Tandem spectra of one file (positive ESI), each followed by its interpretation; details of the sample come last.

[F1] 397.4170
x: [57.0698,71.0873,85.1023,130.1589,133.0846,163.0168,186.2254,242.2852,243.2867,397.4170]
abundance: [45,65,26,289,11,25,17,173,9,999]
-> Ion C25H53N2O+, likely [M+H]+ of C25H52N2O; structure open. Likely class: Organic carbonic acids and derivatives. Confidence 0.99. Elutes at 1002 s.
Peaks: 57.0698 = C4H9+ | 85.1023 = C6H13+ | 130.1589 = C8H20N+ | 242.2852 = C16H36N+ | 397.4170 = precursor
Ranked candidates for C25H52N2O [M+H]+: CCCCCCCCCCCCCCCCNC(=O)NCCCCCCCC (in silico), p=21% | 1,1,3-tris(2-ethylhexyl)urea, CCCCC(CC)CNC(=O)N(CC(CC)CCCC)CC(CC)CCCC, p=4% | something else, p=75%

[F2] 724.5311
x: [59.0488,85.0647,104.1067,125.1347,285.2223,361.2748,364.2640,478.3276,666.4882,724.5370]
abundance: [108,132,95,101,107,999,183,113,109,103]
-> Composition C41H75NO7P+; not identified further. Likely class: Glycerophospholipids. Confidence 0.99. Elutes at 1004 s.
Peaks: 59.0488 = C3H7O+ | 85.0647 = C5H9O+ | 104.1067 = C5H14NO+ | 285.2223 = C20H29O+ | 361.2748 = C23H37O3+ | 478.3276 = C24H49NO6P+ | 666.4882 = C38H69NO6P+ | 724.5370 = precursor

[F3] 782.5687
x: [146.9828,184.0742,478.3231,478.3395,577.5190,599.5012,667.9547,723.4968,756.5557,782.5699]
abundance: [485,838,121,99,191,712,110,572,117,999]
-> Composition C42H82NNaO8P+; not identified further. Likely class: Glycerophospholipids. Confidence 0.97. Elutes at 1009 s.
Peaks: 146.9828 = C2H5NaO4P+ | 723.4968 = C39H73NaO8P+ | 782.5699 = precursor

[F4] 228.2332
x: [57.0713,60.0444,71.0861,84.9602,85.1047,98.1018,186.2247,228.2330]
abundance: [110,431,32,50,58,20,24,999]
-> Ion C14H30NO+, likely [M+H]+ of C14H29NO; structure open. Confidence 0.91. Elutes at 1011 s.
Peaks: 57.0713 = C4H9+ | 60.0444 = C2H6NO+ | 71.0861 = C5H11+ | 228.2330 = precursor
Ranked candidates for C14H29NO [M+H]+: N-dodecylacetamide, CCCCCCCCCCCCNC(C)=O, p=48% | something else, p=52%

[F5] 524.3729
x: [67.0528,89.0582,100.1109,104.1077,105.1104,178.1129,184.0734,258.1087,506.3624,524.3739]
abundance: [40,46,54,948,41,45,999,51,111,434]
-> Fragments are those of a lysophosphatidylcholine. Mass fits LPC 18:0, C26H54NO7P, as [M+H]+. Elutes at 1015 s.
Peaks: 104.1077 = C5H14NO+ | 184.0734 = C5H15NO4P+ | 506.3624 = C26H53NO6P+ | 524.3739 = precursor

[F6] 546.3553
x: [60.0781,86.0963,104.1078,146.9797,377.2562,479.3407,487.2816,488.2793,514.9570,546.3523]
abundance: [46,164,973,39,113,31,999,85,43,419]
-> C26H54NO7P, seen as [M+Na]+: LPC 18:0. Compound class: lysophosphatidylcholine. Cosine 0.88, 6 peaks. Elutes at 1017 s.
Peaks: 86.0963 = C5H12N+ | 104.1078 = C5H14NO+ | 487.2816 = C23H45NaO7P+ | 488.2793 = C22H44NNaO7P+ | 546.3523 = precursor

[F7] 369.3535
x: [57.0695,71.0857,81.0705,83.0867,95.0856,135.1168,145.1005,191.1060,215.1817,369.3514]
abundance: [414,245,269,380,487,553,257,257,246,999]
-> Composition C27H45+; not identified further. Confidence 1.00. Elutes at 1021 s.
Peaks: 57.0695 = C4H9+ | 71.0857 = C5H11+ | 81.0705 = C6H9+ | 83.0867 = C6H11+ | 95.0856 = C7H11+ | 135.1168 = C10H15+ | 145.1005 = C11H13+ | 215.1817 = C16H23+ | 369.3514 = precursor

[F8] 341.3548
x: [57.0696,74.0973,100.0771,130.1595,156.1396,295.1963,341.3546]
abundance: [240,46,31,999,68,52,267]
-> Ion C21H45N2O+, likely [M+H]+ of C21H44N2O; structure open. Confidence 0.99. Elutes at 1036 s.
Peaks: 57.0696 = C4H9+ | 74.0973 = C4H12N+ | 130.1595 = C8H20N+ | 156.1396 = C9H18NO+ | 341.3546 = precursor
Ranked candidates for C21H44N2O [M+H]+: 1,1-dibutyl-3-dodecylurea, CCCCCCCCCCCCNC(=O)N(CCCC)CCCC, p=48% | something else, p=52%

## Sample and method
Species: Mus musculus
Mass spectrometer: 6545 Q-TOF LC/MS
Study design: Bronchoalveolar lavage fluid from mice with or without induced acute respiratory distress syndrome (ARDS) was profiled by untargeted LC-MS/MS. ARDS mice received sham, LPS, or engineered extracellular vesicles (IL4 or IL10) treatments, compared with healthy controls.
Latitude and longitude as deposited: 40.00 N, 83.02 W
Extract: chloroform-methanol-water (1:3:1)
Health: ARDS
Material: bronchoalveolar lavage fluid
Treatment: ARDS, sham treatment
Project: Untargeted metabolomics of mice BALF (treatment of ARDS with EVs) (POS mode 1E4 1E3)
